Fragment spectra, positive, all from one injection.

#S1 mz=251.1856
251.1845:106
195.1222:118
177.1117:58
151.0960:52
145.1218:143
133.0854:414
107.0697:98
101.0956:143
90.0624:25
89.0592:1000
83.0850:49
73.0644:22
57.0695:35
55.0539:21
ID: Putatively Tetraethyleneglycol monobutyl ether (C12H26O5, [M+H]+): CCCCOCCOCCOCCOCCO. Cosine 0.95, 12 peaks. RT = 5.1 min.
Assigned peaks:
251.1845 = C12H27O5+ precursor
195.1222 = C8H19O5+
177.1117 = C8H17O4+
151.0960 = C6H15O4+
145.1218 = C8H17O2+
133.0854 = C6H13O3+
107.0697 = C4H11O3+
101.0956 = C6H13O+
89.0592 = C4H9O2+
83.0850 = C6H11+
73.0644 = C4H9O+
57.0695 = C4H9+
55.0539 = C4H7+

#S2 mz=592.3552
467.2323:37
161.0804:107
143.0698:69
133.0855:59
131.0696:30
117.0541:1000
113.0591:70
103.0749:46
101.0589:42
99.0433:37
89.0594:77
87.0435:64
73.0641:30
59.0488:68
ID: Ion C25H54NO14+, likely [M+NH4]+ of C25H50O14; structure open. Likely class: Carboxylic acids and derivatives. RT = 5.4 min.
Possible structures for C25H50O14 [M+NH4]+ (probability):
47% COC(=O)COCCOCCOCCOCCOCCOCCOCCOCCOCCOCCOCCO
22% O=C(O)CCOCCOCCOCCOCCOCCOCCOCCOCCOCCOCCOCCO
31% something else
Assigned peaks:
161.0804 = C7H13O4+
143.0698 = C7H11O3+
133.0855 = C6H13O3+
117.0541 = C5H9O3+
113.0591 = C6H9O2+
103.0749 = C5H11O2+
101.0589 = C5H9O2+
89.0594 = C4H9O2+
87.0435 = C4H7O2+
59.0488 = C3H7O+

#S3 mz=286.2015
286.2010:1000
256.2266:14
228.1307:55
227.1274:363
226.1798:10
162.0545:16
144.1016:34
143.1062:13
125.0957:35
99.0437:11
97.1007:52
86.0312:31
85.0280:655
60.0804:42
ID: Composition C15H28NO4+; not identified further. Likely class: Fatty Acyls. RT = 5.0 min.
Assigned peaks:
286.2010 = C15H28NO4+ precursor
227.1274 = C12H19O4+
144.1016 = C7H14NO2+
125.0957 = C8H13O+
97.1007 = C7H13+
85.0280 = C4H5O2+
60.0804 = C3H10N+

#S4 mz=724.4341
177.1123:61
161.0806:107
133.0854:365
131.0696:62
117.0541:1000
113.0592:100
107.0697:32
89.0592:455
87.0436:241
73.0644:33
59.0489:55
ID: Ion C31H66NO17+, likely [M+NH4]+ of C31H62O17; structure open. Likely class: Carboxylic acids and derivatives. RT = 5.0 min.
Possible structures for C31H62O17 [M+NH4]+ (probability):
44% COC(=O)COCCOCCOCCOCCOCCOCCOCCOCCOCCOCCOCCOCCOCCOCCO
9% O=C(O)CCOCCOCCOCCOCCOCCOCCOCCOCCOCCOCCOCCOCCOCCOCCO
47% something else
Assigned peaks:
177.1123 = C8H17O4+
161.0806 = C7H13O4+
133.0854 = C6H13O3+
131.0696 = C6H11O3+
117.0541 = C5H9O3+
113.0592 = C6H9O2+
89.0592 = C4H9O2+
87.0436 = C4H7O2+
59.0489 = C3H7O+

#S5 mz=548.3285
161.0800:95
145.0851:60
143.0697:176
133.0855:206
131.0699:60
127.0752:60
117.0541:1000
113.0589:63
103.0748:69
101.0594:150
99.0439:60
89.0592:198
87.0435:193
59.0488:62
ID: Ion C23H50NO13+, likely [M+NH4]+ of C23H46O13; structure open. RT = 5.2 min.
Possible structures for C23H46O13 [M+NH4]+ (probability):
11% COC(=O)COCCOCCOCCOCCOCCOCCOCCOCCOCCOCCO
4% O=C(O)CCOCCOCCOCCOCCOCCOCCOCCOCCOCCOCCO
85% something else
Assigned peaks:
161.0800 = C7H13O4+
145.0851 = C7H13O3+
143.0697 = C7H11O3+
133.0855 = C6H13O3+
131.0699 = C6H11O3+
127.0752 = C7H11O2+
117.0541 = C5H9O3+
113.0589 = C6H9O2+
103.0748 = C5H11O2+
101.0594 = C5H9O2+
99.0439 = C5H7O2+
89.0592 = C4H9O2+
87.0435 = C4H7O2+
59.0488 = C3H7O+

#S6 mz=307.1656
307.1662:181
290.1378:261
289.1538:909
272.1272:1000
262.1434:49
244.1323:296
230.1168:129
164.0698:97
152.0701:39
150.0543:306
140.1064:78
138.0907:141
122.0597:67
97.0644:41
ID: Composition C16H23N2O4+; not identified further. RT = 4.9 min.
Assigned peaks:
307.1662 = C16H23N2O4+ precursor
290.1378 = C16H20NO4+
289.1538 = C16H21N2O3+
272.1272 = C16H18NO3+
262.1434 = C15H20NO3+
244.1323 = C15H18NO2+
230.1168 = C14H16NO2+
164.0698 = C9H10NO2+
150.0543 = C8H8NO2+
140.1064 = C8H14NO+
138.0907 = C8H12NO+
122.0597 = C7H8NO+
97.0644 = C6H9O+

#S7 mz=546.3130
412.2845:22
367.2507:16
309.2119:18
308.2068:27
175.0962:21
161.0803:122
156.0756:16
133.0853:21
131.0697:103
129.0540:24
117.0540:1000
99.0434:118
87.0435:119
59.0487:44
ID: Ion C23H48NO13+, likely [M+NH4]+ of C23H44O13; structure open. Likely class: Carboxylic acids and derivatives. RT = 5.4 min.
Possible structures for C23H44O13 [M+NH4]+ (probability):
18% COC(=O)CCOCCOCCOCCOCCOCCOCCOCCOCCOCCC(=O)O
6% COC(=O)CCOCCOCCOCCOCCOCCOCCOCCOCCOCC(=O)OC
76% something else
Assigned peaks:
161.0803 = C7H13O4+
131.0697 = C6H11O3+
117.0540 = C5H9O3+
99.0434 = C5H7O2+
87.0435 = C4H7O2+
59.0487 = C3H7O+

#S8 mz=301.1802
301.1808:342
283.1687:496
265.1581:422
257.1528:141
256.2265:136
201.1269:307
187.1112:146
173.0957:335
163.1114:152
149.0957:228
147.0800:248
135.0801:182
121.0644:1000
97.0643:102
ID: Ion C19H25O3+, likely [M+H]+ of C19H24O3; structure open. Likely class: Steroids and steroid derivatives. RT = 5.6 min.
Possible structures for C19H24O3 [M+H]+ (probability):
15% CC12C=CC(=O)C=C1CCC1C2C(O)CC2(C)C(=O)CCC12
4% CC12C=CC(=O)CC1=CC(O)C1C2CCC2(C)C(=O)CCC12
3% CC12C=CC(=O)C=C1CCC1C2CC(O)C2(C)C(=O)CCC12
3% 14-Hydroxyandrosta-1,4-diene-3,17-dione, CC12C=CC(=O)C=C1CCC1C2CCC2(C)C(=O)CCC12O
75% something else
Assigned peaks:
301.1808 = C19H25O3+ precursor
283.1687 = C19H23O2+
265.1581 = C19H21O+
257.1528 = C17H21O2+
201.1269 = C14H17O+
187.1112 = C13H15O+
173.0957 = C12H13O+
163.1114 = C11H15O+
149.0957 = C10H13O+
147.0800 = C10H11O+
135.0801 = C9H11O+
121.0644 = C8H9O+
97.0643 = C6H9O+

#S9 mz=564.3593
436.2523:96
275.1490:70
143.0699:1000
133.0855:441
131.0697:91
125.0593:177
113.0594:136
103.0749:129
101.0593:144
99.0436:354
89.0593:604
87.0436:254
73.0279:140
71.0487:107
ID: Ion C24H54NO13+, likely [M+NH4]+ of C24H50O13; structure open. Likely class: Organooxygen compounds. RT = 5.4 min.
Possible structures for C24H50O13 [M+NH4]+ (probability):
20% dodecaethylene glycol, OCCOCCOCCOCCOCCOCCOCCOCCOCCOCCOCCOCCO
80% something else
Assigned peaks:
143.0699 = C7H11O3+
133.0855 = C6H13O3+
131.0697 = C6H11O3+
125.0593 = C7H9O2+
113.0594 = C6H9O2+
103.0749 = C5H11O2+
101.0593 = C5H9O2+
99.0436 = C5H7O2+
89.0593 = C4H9O2+
87.0436 = C4H7O2+
73.0279 = C3H5O2+
71.0487 = C4H7O+

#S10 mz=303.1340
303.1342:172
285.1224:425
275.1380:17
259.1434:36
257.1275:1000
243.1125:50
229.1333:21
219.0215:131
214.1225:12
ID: Composition C16H19N2O4+; not identified further. RT = 5.1 min.
Assigned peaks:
303.1342 = C16H19N2O4+ precursor
285.1224 = C16H17N2O3+
257.1275 = C15H17N2O2+
243.1125 = C14H15N2O2+

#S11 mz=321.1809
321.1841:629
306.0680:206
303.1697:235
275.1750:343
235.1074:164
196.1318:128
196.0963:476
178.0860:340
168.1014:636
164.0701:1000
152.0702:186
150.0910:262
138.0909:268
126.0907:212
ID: Composition C17H25N2O4+; not identified further. RT = 5.2 min.
Assigned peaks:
303.1697 = C17H23N2O3+
275.1750 = C16H23N2O2+
235.1074 = C12H15N2O3+
196.1318 = C11H18NO2+
196.0963 = C10H14NO3+
178.0860 = C10H12NO2+
168.1014 = C9H14NO2+
164.0701 = C9H10NO2+
152.0702 = C8H10NO2+
150.0910 = C9H12NO+
138.0909 = C8H12NO+
126.0907 = C7H12NO+

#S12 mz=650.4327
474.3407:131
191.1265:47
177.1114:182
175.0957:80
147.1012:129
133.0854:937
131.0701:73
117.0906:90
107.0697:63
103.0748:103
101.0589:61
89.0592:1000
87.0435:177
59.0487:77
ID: Ion C29H64NO14+, likely [M+NH4]+ of C29H60O14; structure open. Likely class: Organooxygen compounds. RT = 5.1 min.
Assigned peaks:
191.1265 = C9H19O4+
177.1114 = C8H17O4+
175.0957 = C8H15O4+
147.1012 = C7H15O3+
133.0854 = C6H13O3+
131.0701 = C6H11O3+
117.0906 = C6H13O2+
107.0697 = C4H11O3+
103.0748 = C5H11O2+
101.0589 = C5H9O2+
89.0592 = C4H9O2+
87.0435 = C4H7O2+
59.0487 = C3H7O+

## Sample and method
Source given for the study: environmental samples
MS platform: LTQ Orbitrap Elite
Study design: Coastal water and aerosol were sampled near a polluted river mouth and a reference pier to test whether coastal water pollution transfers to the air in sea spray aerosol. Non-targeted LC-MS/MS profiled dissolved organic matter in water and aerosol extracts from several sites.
Setting: river water (Tijuana River)
Material: seawater or river water
Latitude and longitude as deposited: 32.55 N, 117.08 W
Extract: PPL solid-phase extraction
Site: Tijuana River
Method: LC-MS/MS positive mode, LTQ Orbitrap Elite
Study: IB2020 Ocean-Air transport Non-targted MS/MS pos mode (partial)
